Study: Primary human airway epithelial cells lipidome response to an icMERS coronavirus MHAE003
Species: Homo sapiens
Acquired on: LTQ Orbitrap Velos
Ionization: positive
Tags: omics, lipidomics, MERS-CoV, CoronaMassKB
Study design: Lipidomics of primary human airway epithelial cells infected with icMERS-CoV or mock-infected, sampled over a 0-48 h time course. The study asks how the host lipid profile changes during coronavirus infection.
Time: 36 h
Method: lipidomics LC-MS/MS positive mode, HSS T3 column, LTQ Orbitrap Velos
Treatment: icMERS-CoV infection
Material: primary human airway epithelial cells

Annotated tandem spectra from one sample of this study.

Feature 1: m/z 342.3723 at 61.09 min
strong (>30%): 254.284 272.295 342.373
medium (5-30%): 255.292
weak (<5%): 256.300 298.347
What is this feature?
Composition C22H48NO+; not identified further.
Peaks:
- 254.284 C17H36N+
- 256.300 C17H38N+
- 272.295 C17H38NO+
- 342.373 C22H48NO+ (precursor)

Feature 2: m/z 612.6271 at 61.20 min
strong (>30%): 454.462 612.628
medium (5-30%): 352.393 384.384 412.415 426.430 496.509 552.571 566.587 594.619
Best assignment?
Ion C39H82NO3+; neutral C39H81NO3, RDBE 0; structure open.
Peaks:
- 352.393 C24H50N+
- 384.384 C24H50NO2+
- 412.415 C26H54NO2+
- 426.430 C27H56NO2+
- 454.462 C29H60NO2+
- 496.509 C32H66NO2+
- 552.571 C36H74NO2+
- 566.587 C37H76NO2+
- 594.619 C39H80NO2+
- 612.628 C39H82NO3+ (precursor)

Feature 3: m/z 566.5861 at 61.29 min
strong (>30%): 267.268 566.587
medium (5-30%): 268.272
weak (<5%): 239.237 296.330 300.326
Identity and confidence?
Composition C37H76NO2+; not identified further.
Peaks:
- 267.268 C18H35O+
- 566.587 C37H76NO2+ (precursor)

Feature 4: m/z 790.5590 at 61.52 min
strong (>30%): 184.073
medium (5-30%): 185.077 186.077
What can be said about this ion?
C42H81NO10P+; most likely C42H80NO10P as [M+H]+. No structure assigned. Likely class: Glycerophospholipids.
Peaks:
- 184.073 C5H15NO4P+

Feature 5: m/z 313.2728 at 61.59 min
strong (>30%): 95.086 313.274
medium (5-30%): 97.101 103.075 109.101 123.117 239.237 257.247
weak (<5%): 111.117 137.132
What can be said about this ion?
Composition C19H37O3+; not identified further. Likely class: Glycerolipids.
Peaks:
- 95.086 C7H11+
- 97.101 C7H13+
- 103.075 C5H11O2+
- 109.101 C8H13+
- 111.117 C8H15+
- 123.117 C9H15+
- 137.132 C10H17+
- 239.237 C16H31O+
- 257.247 C16H33O2+
- 313.274 C19H37O3+ (precursor)

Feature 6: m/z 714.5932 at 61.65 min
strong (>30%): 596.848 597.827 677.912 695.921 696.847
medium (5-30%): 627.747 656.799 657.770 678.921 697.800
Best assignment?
Unknown.

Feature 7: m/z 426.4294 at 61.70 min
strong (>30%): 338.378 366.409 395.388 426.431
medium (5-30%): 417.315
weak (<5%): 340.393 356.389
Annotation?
C27H56NO2+; most likely C27H55NO2 as [M+H]+. No structure assigned.
Peaks:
- 338.378 C23H48N+
- 340.393 C23H50N+
- 366.409 C25H52N+
- 395.388 C26H51O2+
- 426.431 C27H56NO2+ (precursor)

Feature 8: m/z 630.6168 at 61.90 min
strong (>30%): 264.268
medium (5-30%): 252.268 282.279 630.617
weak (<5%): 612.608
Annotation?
ceramide; Cer 18:1;O2/24:1; C42H81NO3; [M+H-H2O]+. Double-bond positions are not determined.
Peaks:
- 252.268 C17H34N+
- 264.268 C18H34N+
- 282.279 C18H36NO+
- 612.608 C42H78NO+
- 630.617 C42H80NO2+ (precursor)

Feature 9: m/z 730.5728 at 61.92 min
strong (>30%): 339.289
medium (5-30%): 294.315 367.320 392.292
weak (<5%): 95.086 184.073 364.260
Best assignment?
Composition C41H81NO7P+; not identified further. Likely class: Glycerophospholipids.
Peaks:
- 294.315 C20H40N+
- 339.289 C21H39O3+
- 367.320 C23H43O3+

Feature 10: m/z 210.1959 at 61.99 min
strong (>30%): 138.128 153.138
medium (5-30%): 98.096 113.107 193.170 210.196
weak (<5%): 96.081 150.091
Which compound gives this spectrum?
C12H24N3+; most likely C12H23N3 as [M+H]+. No structure assigned.
Peaks:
- 96.081 C6H10N+
- 98.096 C6H12N+
- 113.107 C6H13N2+
- 138.128 C9H16N+
- 153.138 C9H17N2+
- 193.170 C12H21N2+
- 210.196 C12H24N3+ (precursor)

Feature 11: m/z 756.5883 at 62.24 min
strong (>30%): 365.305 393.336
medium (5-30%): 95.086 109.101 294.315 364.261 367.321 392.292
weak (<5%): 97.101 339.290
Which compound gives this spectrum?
Composition C43H83NO7P+; not identified further. Likely class: Glycerophospholipids.
Peaks:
- 95.086 C7H11+
- 109.101 C8H13+
- 294.315 C20H40N+
- 339.290 C21H39O3+
- 365.305 C23H41O3+
- 367.321 C23H43O3+
- 393.336 C25H45O3+

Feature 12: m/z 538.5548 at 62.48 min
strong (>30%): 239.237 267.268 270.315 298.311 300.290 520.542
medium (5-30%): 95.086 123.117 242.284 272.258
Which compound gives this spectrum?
C35H72NO2+; most likely C35H71NO2 as [M+H]+. No structure assigned.
Peaks:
- 95.086 C7H11+
- 123.117 C9H15+
- 239.237 C16H31O+
- 242.284 C16H36N+
- 267.268 C18H35O+
- 270.315 C18H40N+
- 272.258 C16H34NO2+
- 298.311 C19H40NO+
- 300.290 C18H38NO2+
- 520.542 C35H70NO+
Possible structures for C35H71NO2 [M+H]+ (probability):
- 2-(heptadecylamino)octadec-4-ene-1,3-diol, CCCCCCCCCCCCCC=CC(O)C(CO)NCCCCCCCCCCCCCCCCC (10%)
- not listed (90%)
